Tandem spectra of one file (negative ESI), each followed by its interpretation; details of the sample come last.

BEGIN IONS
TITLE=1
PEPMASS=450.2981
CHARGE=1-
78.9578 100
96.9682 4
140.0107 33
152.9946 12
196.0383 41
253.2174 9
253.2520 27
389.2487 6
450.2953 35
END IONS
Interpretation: Assigned ions: 253.2520 C17H33O-, 152.9946 C3H6O5P-, 140.0107 C2H7NO4P-, 78.9578 O3P-. Composition C22H45NO6P-; not identified further. Likely class: Glycerophospholipids. (p = 1.00).

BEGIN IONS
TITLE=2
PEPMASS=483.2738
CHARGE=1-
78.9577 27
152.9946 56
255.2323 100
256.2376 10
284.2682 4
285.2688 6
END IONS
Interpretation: [M-H]- of LPG 16:0, C22H45O9P (rule-based lipid annotation). The spectrum gives chain length, not branching or attachment site.

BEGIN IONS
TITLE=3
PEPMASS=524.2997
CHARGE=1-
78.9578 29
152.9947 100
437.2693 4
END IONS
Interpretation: Diagnostic: 152.9947 glycerophosphate minus water, 78.9578 metaphosphate. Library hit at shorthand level: LPS 18:0 | C24H48NO9P | [M-H]-. The spectrum gives chain length, not branching or attachment site. Compound class: lysophosphatidylserine.

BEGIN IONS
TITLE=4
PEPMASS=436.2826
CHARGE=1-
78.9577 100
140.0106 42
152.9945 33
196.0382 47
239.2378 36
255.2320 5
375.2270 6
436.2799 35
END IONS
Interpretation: Composition C21H43NO6P-; not identified further. Likely class: Glycerophospholipids. (p = 1.00).

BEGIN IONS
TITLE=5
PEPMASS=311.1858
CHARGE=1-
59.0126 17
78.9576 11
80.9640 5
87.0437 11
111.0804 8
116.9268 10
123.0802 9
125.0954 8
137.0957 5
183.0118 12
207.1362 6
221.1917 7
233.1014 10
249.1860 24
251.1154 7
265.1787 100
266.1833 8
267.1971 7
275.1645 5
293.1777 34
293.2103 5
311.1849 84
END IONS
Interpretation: Composition C17H27O5-; not identified further. (p = 1.00).

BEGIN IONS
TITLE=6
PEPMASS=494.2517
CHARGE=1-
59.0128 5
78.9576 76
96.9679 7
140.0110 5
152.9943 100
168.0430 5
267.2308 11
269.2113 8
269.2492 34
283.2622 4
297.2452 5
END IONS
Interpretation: Main product ions: 269.2113 C16H29O3-, 267.2308 C17H31O2-, 152.9943 C3H6O5P-, 140.0110 C2H7NO4P-, 96.9679 H2O4P-, 78.9576 O3P-. [M-H]- of LPS 16:1, C22H42NO9P. (p = 0.91).

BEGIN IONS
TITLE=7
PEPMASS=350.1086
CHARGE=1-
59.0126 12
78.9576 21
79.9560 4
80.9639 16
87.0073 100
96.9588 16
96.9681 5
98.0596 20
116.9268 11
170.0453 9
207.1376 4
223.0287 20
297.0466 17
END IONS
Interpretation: Fragment formulas: 98.0596 C5H8NO-, 87.0073 C3H3O3-, 59.0126 C2H3O2-. C13H20NO10-; most likely C13H21NO10 as [M-H]-. No structure assigned. Likely class: Organooxygen compounds. (p = 0.94).
Chance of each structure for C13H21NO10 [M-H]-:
N-Acetyl-9-O-acetylneuraminic acid, CC(=O)NC1C(O)CC(O)(C(=O)O)OC1C(O)C(O)COC(C)=O, p=0.30
7-O-Acetyl-N-acetylneuraminic acid, CC(=O)NC1C(O)CC(O)(C(=O)O)OC1C(OC(C)=O)C(O)CO, p=0.08
CC(=O)NC1C(O)CC(O)(C(=O)O)OC1C(=O)C(O)C(O)C(C)O, p=0.04
CC(=O)NC(C(O)CC(=O)C(=O)O)C(O)C(O)C(O)COC(C)=O, p=0.04
CC(=O)N(C(C)=O)C1C(O)CC(O)(C(=O)O)OC1C(O)C(O)CO, p=0.04
something else, p=0.50

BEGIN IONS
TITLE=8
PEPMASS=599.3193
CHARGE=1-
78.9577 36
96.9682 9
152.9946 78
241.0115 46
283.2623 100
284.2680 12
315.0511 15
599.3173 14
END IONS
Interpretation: [M-H]- of LPI 18:0, C27H53O12P (rule-based lipid annotation). Branching and the place of the chain on the backbone are not determined.

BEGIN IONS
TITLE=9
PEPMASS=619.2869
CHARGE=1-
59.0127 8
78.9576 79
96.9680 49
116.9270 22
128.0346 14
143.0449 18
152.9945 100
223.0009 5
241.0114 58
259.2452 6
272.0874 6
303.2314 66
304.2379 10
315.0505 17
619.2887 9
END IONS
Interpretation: Fragments are those of a lysophosphatidylinositol. Mass fits LPI 20:4, C29H49O12P, as [M-H]-. The chain is known only by its carbons and double bonds.

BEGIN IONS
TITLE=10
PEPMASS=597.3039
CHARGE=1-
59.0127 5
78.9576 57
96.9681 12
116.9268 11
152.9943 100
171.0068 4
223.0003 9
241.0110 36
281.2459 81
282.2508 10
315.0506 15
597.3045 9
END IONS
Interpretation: Assigned ions: 281.2459 C18H33O2-, 152.9943 C3H6O5P-, 78.9576 O3P-. lysophosphatidylinositol; LPI 18:1; C27H51O12P; [M-H]-.

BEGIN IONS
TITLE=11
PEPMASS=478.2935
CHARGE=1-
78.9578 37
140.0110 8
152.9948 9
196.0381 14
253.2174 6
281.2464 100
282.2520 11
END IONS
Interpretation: Fragments are those of a lysophosphatidylethanolamine. Mass fits LPE 18:1, C23H46NO7P, as [M-H]-. The chain is known only by its carbons and double bonds.

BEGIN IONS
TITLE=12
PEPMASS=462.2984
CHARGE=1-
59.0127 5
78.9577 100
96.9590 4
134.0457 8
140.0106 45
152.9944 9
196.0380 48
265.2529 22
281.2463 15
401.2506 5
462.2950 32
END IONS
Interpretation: Fragments: 281.2463 C18H33O2-, 152.9944 C3H6O5P-, 140.0106 C2H7NO4P-, 78.9577 O3P-. Composition C23H45NO6P-; not identified further. Likely class: Glycerophospholipids. (p = 1.00).

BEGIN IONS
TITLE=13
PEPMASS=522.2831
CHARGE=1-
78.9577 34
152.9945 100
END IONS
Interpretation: [M-H]- of LPS 18:1, C24H46NO9P; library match, given at the level the spectrum supports.

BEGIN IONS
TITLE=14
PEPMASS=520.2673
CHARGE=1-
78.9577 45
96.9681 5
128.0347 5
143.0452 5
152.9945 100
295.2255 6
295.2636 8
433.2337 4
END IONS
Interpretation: C24H43NO9P-; most likely C24H44NO9P as [M-H]-. No structure assigned. Likely class: Glycerophospholipids. (p = 0.96).

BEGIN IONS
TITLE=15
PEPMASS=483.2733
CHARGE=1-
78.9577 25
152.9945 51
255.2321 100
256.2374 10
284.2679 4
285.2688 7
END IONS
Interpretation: Assigned ions: 255.2321 C16H31O2-, 152.9945 C3H6O5P-, 78.9577 O3P-. Level 3: LPG 16:0 | C22H45O9P | [M-H]-. The spectrum gives chain length, not branching or attachment site.

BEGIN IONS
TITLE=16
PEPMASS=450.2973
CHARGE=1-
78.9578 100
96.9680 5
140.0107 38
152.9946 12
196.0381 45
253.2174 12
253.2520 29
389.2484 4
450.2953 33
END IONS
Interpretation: Main product ions: 253.2520 C17H33O-, 152.9946 C3H6O5P-, 140.0107 C2H7NO4P-, 96.9680 H2O4P-, 78.9578 O3P-. Composition C22H45NO6P-; not identified further. Likely class: Glycerophospholipids. (p = 1.00).

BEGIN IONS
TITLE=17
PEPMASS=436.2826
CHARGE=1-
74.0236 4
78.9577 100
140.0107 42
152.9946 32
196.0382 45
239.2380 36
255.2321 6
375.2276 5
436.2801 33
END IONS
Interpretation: Composition C21H43NO6P-; not identified further. (p = 1.00).

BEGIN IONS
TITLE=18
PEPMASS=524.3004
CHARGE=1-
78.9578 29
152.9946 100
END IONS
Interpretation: Fragments: 152.9946 C3H6O5P-, 78.9578 O3P-. Lipid LPS 18:0 (C24H48NO9P, [M-H]-), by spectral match.

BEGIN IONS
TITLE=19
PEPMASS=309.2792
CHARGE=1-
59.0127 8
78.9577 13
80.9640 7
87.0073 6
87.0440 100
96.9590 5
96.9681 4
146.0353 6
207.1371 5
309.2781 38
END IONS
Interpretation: Fragment formulas: 87.0440 C4H7O2-, 59.0127 C2H3O2-. C20H37O2-; most likely C20H38O2 as [M-H]-. No structure assigned. (p = 0.90).

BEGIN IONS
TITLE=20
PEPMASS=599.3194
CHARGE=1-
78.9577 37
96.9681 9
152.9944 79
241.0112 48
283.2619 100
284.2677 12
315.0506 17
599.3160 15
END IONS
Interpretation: lysophosphatidylinositol; LPI 18:0; C27H53O12P; [M-H]-.

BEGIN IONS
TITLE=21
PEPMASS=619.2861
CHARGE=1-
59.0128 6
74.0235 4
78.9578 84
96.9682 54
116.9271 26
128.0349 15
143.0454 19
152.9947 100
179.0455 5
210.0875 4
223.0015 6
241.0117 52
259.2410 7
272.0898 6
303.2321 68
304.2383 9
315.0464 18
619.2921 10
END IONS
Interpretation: Lipid: LPI 20:4 (C29H49O12P, [M-H]-).

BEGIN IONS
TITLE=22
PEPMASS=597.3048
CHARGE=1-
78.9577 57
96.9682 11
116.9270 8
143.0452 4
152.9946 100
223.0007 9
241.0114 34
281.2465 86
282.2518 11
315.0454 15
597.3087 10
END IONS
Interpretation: lysophosphatidylinositol; LPI 18:1; C27H51O12P; [M-H]-.

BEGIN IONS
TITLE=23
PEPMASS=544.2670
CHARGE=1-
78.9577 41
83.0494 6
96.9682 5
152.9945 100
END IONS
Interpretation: [M-H]- of LPS 20:4, C26H44NO9P. (p = 0.95).

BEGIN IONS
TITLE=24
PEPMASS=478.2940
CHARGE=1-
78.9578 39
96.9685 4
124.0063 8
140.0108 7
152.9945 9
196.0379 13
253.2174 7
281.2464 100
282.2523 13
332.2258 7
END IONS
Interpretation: [M-H]- of LPE 18:1, C23H46NO7P (rule-based lipid annotation). The chain is known only by its carbons and double bonds.

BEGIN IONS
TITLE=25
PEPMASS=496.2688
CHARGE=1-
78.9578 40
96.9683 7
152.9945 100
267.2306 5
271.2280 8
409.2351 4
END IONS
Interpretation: Level 3: C22H44NO9P | [M-H]- | LPS 16:0 or isomer. Belongs to lysophosphatidylserine. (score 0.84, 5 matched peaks).

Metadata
Organism listed for the study: Rattus norvegicus
Mass spectrometer: Thermo Q Exactive HF-X Orbitrap
Preparation in this study: Cells washed with PBS, quenched in methanol, extracted with methanol:water 4:1 by freeze-thaw, reconstituted in methanol:water 7:3. HSS T3 reversed-phase UPLC, Q Exactive HF-X, positive and negative ESI, full scan m/z 75-1000 with data-dependent MS2.
Method: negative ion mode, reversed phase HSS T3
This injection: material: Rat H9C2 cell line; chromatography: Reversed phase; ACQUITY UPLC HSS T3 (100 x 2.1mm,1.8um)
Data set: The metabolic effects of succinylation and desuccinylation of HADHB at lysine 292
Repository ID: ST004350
